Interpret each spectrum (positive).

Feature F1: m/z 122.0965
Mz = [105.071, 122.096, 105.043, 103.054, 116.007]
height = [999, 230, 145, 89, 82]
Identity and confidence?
The ion is C8H12N+. tR 91 s.
Fragment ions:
- 122.096 = precursor
- 105.071 = C8H9+ loss of NH3

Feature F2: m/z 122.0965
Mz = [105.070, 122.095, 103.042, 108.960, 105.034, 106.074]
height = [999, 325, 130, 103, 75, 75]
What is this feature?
The ion is C8H12N+. tR 101 s.
Fragment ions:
- 122.095 = precursor
- 105.070 = C8H9+ loss of NH3

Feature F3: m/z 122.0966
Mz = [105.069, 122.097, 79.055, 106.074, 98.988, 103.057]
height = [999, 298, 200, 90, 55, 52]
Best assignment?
The ion is C8H12N+. Class: Benzene and substituted derivatives. tR 119 s.
Fragment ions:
- 122.097 = precursor
- 105.069 = C8H9+ loss of NH3
- 79.055 = C6H7+ loss of C2H5N

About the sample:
Instrument: maXis 4G
Run type: blank
Project: AMG Bloom Attack
